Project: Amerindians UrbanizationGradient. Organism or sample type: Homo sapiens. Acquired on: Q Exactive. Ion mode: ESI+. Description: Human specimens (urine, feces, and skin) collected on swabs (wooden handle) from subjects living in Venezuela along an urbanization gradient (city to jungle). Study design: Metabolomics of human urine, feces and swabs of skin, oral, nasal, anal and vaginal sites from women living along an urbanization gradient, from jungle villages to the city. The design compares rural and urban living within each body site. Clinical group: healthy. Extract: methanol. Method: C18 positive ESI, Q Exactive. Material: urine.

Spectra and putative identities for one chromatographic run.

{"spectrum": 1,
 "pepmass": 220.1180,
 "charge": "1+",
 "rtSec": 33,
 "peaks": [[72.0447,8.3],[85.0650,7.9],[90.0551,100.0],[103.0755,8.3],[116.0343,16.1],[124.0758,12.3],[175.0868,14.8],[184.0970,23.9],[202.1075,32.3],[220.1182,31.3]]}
Losses: H2O (water) to 202.1075. [M+H]+, C9H17NO5, CC(C)(CO)C(O)C(=O)NCCC(=O)O, pantothenic acid [level 2]

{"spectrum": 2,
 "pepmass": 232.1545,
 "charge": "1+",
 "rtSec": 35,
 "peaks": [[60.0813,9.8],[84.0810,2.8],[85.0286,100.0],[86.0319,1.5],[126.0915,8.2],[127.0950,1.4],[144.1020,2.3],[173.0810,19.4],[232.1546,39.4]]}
Fragments: 173.0810 C8H13O4+, 126.0915 C7H12NO+, 85.0286 C4H5O2+, 60.0813 C3H10N+. CAR 4:0, C11H21NO4, [M+H]+; acylcarnitine by its class-specific fragments.

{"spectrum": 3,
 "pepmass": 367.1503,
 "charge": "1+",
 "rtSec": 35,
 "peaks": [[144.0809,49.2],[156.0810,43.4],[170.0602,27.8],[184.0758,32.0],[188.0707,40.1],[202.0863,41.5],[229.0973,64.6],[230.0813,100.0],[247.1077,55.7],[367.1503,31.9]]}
Fragments: 247.1077 C13H15N2O3+, 230.0813 C13H12NO3+, 229.0973 C13H13N2O2+, 202.0863 C12H12NO2+, 156.0810 C11H10N+, 144.0809 C10H10N+. Best formula C17H22N2O7 as [M+H]+; not identified further.

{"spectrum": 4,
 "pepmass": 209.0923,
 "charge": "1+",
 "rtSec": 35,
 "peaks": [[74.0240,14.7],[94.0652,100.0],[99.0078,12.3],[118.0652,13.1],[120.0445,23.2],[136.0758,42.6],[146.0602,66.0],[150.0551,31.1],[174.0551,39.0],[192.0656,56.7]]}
The precursor loses H3N (ammonia) to 192.0656. [M+H]+ of Kynurenine (C10H12N2O3); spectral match. Nc1ccccc1C(=O)CC(N)C(=O)O

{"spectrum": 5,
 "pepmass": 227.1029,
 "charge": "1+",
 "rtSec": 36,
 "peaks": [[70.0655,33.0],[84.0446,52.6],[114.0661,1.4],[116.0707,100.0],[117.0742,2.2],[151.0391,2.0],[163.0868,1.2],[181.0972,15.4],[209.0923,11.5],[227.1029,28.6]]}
The precursor loses H2O (water) to 209.0923, CH2O2 (formic acid (or H2O + CO)) to 181.0972. Characteristic ions: 70.0655 pyrrolinium (proline/pyrrolidine immonium). Putatively PyroGlu-Pro (C10H14N2O4, [M+H]+): O=C1CCC(C(=O)N2CCCC2C(=O)O)N1. Belongs to Carboxylic acids and derivatives.

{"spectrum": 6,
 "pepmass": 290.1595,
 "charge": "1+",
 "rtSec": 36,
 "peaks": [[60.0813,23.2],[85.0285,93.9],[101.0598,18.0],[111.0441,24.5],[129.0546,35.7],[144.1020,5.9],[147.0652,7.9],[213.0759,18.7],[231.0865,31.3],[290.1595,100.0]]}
Fragment formulas: 231.0865 C10H15O6+, 213.0759 C10H13O5+, 129.0546 C6H9O3+, 111.0441 C6H7O2+, 85.0285 C4H5O2+, 60.0813 C3H10N+. Lipid CAR 6:1;O2 (C13H23NO6, [M+H]+), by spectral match.

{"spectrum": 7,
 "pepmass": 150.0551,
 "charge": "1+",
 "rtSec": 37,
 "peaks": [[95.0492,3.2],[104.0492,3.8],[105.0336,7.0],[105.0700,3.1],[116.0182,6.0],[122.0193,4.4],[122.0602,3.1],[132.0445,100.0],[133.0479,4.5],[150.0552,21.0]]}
Ion formula C8H8NO2+; adduct and structure open. Possibly formed in the source. Estimated probability 1.00.

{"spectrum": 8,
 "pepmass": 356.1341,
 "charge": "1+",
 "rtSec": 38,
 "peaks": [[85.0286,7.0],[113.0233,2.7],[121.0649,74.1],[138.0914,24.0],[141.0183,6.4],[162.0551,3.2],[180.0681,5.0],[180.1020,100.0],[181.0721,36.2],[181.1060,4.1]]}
Peaks explained: 180.1020 C10H14NO2+, 138.0914 C8H12NO+, 121.0649 C8H9O+. C16H22NO8+; most likely C16H21NO8 as [M+H]+. No structure assigned. Estimated probability 0.98.
Candidates for C16H21NO8 [M+H]+, with the chance of each: CC(=O)NCCc1ccc(OC2OC(C(=O)O)C(O)C(O)C2O)cc1 (in silico) (21%); not listed (79%)

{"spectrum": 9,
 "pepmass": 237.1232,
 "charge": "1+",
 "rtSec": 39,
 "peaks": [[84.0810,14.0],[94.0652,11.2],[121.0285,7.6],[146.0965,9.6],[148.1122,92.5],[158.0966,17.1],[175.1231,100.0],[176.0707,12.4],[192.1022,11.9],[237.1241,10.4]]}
Assigned ions: 175.1231 C11H15N2+, 158.0966 C11H12N+, 148.1122 C10H14N+, 84.0810 C5H10N+. Ion formula C12H17N2O3+; adduct and structure open. Estimated probability 1.00.
Candidates for C12H18N2O4 [M+H-H2O]+, with the chance of each: pyrraline, NC(CCCCn1c(C=O)ccc1CO)C(=O)O (25%); not listed (75%)

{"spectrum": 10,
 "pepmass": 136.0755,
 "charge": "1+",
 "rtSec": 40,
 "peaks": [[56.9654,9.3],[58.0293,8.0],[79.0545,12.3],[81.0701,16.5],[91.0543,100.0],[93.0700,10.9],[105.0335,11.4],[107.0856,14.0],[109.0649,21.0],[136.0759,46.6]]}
Main product ions: 109.0649 C7H9O+, 91.0543 C7H7+, 81.0701 C6H9+, 79.0545 C6H7+. Ion formula C8H10NO+; adduct and structure open. Estimated probability 1.00.

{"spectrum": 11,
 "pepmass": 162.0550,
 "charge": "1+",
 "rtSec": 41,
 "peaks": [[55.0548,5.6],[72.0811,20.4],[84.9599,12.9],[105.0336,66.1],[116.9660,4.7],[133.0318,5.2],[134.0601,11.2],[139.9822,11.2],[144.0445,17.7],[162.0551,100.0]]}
Fragments: 144.0445 C9H6NO+, 134.0601 C8H8NO+, 105.0336 C7H5O+. Ion formula C9H8NO2+; adduct and structure open. Estimated probability 0.91.
Candidates for C9H9NO3 [M+H-H2O]+, with the chance of each: Hippuric acid, O=C(O)CNC(=O)c1ccccc1 (11%); not listed (89%)

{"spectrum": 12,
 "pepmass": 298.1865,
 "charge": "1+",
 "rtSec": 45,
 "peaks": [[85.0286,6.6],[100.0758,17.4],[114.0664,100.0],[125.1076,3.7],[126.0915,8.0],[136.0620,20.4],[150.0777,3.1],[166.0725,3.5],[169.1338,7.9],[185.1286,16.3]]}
No annotation.

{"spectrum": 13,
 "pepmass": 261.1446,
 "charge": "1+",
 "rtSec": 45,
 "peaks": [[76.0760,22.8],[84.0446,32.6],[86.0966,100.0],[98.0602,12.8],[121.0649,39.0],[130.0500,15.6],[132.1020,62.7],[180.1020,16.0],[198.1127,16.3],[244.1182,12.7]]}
Losses: C5H7NO3 (pyroglutamic acid) to 132.1020. Marker ions: 86.0966 leucine/isoleucine immonium. Level 3: C11H20N2O5 | [M+H]+ | gamma-Glutamylleucine or isomer | CC(C)CC(NC(=O)CCC(N)C(=O)O)C(=O)O

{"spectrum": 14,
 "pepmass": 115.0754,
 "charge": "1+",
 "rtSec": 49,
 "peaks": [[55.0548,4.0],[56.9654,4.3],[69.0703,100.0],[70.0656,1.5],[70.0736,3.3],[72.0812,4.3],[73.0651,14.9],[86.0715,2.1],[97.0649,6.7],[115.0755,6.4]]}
Fragment formulas: 97.0649 C6H9O+, 73.0651 C4H9O+, 69.0703 C5H9+. Ion formula C6H11O2+; adduct and structure open. Estimated probability 1.00.

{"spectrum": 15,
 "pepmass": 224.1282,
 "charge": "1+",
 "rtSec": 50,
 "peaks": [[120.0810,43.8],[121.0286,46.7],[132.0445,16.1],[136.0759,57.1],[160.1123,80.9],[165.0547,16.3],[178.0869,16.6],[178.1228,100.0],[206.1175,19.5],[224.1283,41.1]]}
Fragment formulas: 178.1228 C11H16NO+, 160.1123 C11H14N+, 136.0759 C8H10NO+, 121.0286 C7H5O2+. Ion formula C12H18NO3+; adduct and structure open. Class: Carboxylic acids and derivatives. Estimated probability 1.00.

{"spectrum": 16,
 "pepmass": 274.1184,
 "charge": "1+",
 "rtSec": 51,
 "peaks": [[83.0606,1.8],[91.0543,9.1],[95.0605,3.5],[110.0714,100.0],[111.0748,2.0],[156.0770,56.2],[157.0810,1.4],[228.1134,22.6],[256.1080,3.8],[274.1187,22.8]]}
Peaks explained: 228.1134 C13H14N3O+, 156.0770 C6H10N3O2+, 110.0714 C5H8N3+. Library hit: c1ccccc1CC(=O)NC(Cc1cnc[nH]1)C(=O)O; C14H15N3O3; [M+H]+.

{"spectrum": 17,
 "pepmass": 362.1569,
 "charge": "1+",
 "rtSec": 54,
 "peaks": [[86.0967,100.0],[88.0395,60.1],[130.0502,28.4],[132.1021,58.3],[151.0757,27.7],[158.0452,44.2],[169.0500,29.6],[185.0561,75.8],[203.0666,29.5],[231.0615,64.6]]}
Fragment formulas: 231.0615 C8H11N2O6+, 185.0561 C7H9N2O4+, 158.0452 C6H8NO4+, 132.1021 C6H14NO2+, 88.0395 C3H6NO2+, 86.0967 C5H12N+. C14H24N3O8+; most likely C14H23N3O8 as [M+H]+. No structure assigned. Class: Polypeptides. Estimated probability 0.98.
Candidates for C14H23N3O8 [M+H]+, with the chance of each: Asp-Asp-Ile, CCC(C)C(NC(=O)C(CC(=O)O)NC(=O)C(N)CC(=O)O)C(=O)O (13%); Asp-Asp-Leu, CC(C)CC(NC(=O)C(CC(=O)O)NC(=O)C(N)CC(=O)O)C(=O)O (11%); not listed (76%)

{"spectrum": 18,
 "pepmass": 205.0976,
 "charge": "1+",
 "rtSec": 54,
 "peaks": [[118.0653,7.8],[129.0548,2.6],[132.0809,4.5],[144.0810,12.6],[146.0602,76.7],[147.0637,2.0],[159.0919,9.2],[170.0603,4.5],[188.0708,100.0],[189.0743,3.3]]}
Peaks explained: 188.0708 C11H10NO2+, 159.0919 C10H11N2+, 146.0602 C9H8NO+, 144.0810 C10H10N+, 132.0809 C9H10N+, 118.0653 C8H8N+. Level 2: Tryptophan | C11H12N2O2 | [M+H]+ | NC(Cc1c[nH]c2ccccc12)C(=O)O Ambiguous: O=C(O)CNCc1c[nH]c2ccccc12 fits too. Belongs to Organoheterocyclic compounds / Indoles and derivatives.

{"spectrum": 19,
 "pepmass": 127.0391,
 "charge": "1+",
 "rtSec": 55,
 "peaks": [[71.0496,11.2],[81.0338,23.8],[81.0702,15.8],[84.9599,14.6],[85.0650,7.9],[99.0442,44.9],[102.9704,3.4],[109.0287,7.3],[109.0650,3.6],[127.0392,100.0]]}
Fragments: 109.0287 C6H5O2+, 99.0442 C5H7O2+, 81.0338 C5H5O+, 71.0496 C4H7O+. Ion formula C6H7O3+; adduct and structure open. Estimated probability 1.00.

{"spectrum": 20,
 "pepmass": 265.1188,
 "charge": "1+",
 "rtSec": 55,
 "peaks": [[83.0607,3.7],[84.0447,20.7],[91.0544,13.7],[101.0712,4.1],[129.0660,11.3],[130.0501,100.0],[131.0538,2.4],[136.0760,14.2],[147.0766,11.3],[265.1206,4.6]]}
Neutral losses: C5H7NO3 (pyroglutamic acid) to 136.0760. Neutral formula C13H16N2O4 ([M+H]+); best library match Phenylacetylglutamine, SMILES NC(=O)CCC(NC(=O)Cc1ccccc1)C(=O)O. No standard was run, so an isomer is possible.

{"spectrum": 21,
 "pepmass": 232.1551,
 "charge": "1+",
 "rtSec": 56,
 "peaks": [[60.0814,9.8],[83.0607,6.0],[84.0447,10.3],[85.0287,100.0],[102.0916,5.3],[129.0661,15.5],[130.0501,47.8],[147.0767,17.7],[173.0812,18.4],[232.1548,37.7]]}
Fragment formulas: 173.0812 C8H13O4+, 130.0501 C5H8NO3+, 85.0287 C4H5O2+. Level 3: CAR 4:0 | C11H21NO4 | [M+H]+.

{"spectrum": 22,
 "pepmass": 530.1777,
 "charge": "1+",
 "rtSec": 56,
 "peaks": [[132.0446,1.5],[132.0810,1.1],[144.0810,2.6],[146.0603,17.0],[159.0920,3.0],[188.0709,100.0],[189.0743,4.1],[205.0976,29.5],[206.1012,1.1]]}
Not annotated.

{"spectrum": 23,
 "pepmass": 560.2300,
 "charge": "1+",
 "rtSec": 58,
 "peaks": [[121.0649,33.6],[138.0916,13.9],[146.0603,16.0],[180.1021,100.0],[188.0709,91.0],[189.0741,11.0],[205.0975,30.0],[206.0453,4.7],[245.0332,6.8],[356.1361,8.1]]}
Not annotated.

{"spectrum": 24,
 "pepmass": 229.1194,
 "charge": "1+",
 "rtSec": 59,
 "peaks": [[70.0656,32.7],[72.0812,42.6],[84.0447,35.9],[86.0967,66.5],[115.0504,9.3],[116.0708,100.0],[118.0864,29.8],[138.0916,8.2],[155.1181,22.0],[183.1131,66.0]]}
Fragments: 183.1131 C9H15N2O2+, 116.0708 C5H10NO2+, 86.0967 C5H12N+, 84.0447 C4H6NO+, 72.0812 C4H10N+, 70.0656 C4H8N+. C10H17N2O4+; most likely C10H16N2O4 as [M+H]+. No structure assigned. Class: Carboxylic acids and derivatives. Estimated probability 0.90.
Candidates for C10H16N2O4 [M+H]+, with the chance of each: Pyroglutamylvaline, CC(C)C(NC(=O)C1CCC(=O)N1)C(=O)O (24%); Hydroxyprolyl-Proline, O=C(O)C1CCCN1C(=O)C1CC(O)CN1 (3%); CC(C)C(N)C(=O)N1C(=O)CCC1C(=O)O (3%); not listed (70%)

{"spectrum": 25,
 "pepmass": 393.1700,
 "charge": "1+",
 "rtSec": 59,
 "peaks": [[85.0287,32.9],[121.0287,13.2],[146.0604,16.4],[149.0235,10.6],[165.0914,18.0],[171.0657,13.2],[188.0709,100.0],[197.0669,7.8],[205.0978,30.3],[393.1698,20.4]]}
Not annotated.

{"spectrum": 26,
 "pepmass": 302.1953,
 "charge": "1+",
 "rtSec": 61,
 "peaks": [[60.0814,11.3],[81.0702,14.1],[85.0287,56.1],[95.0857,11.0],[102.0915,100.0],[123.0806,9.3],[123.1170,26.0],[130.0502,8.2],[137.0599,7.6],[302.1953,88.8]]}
Main product ions: 123.1170 C9H15+, 102.0915 C5H12NO+, 85.0287 C4H5O2+, 81.0702 C6H9+. Fragments are those of a acylcarnitine. Mass fits CAR 8:1;O, C15H27NO5, as [M+H]+.

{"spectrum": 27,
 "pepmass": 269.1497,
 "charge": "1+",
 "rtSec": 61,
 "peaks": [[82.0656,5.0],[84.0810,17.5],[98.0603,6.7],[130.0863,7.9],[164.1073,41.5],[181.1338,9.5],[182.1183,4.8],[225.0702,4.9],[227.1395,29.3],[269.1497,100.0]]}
Assigned ions: 227.1395 C11H19N2O3+, 181.1338 C10H17N2O+, 164.1073 C10H14NO+, 84.0810 C5H10N+. C13H21N2O4+; most likely C13H20N2O4 as [M+H]+. No structure assigned. Class: Carboxylic acids and derivatives. Estimated probability 0.76.
Candidates for C13H20N2O4 [M+H]+, with the chance of each: CC(=O)NC(CCCCNCc1ccco1)C(=O)O (12%); C#CCCC(=O)NCCCCC(NC(C)=O)C(=O)O (in silico) (9%); not listed (79%)

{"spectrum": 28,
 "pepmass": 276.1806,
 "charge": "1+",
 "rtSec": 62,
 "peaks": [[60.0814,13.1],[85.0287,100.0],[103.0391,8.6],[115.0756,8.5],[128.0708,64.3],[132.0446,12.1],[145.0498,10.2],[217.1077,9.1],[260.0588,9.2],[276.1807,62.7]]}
Fragments: 128.0708 C6H10NO2+, 85.0287 C4H5O2+. Level 3: CAR 6:0;O | C13H25NO5 | [M+H]+. The places of the oxygens and of any double bond are not determined.

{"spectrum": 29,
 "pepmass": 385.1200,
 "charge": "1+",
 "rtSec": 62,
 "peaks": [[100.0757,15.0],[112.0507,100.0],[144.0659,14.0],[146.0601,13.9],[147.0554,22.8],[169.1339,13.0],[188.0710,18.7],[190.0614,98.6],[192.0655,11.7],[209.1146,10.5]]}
Unknown.

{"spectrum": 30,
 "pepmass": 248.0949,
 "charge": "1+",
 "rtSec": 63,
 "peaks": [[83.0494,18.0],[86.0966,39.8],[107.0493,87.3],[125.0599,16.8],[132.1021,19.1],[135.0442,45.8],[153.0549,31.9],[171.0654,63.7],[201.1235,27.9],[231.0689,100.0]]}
Assigned ions: 231.0689 C10H15O4S+, 107.0493 C7H7O+. Ion formula C10H18NO4S+; adduct and structure open. Estimated probability 0.97.
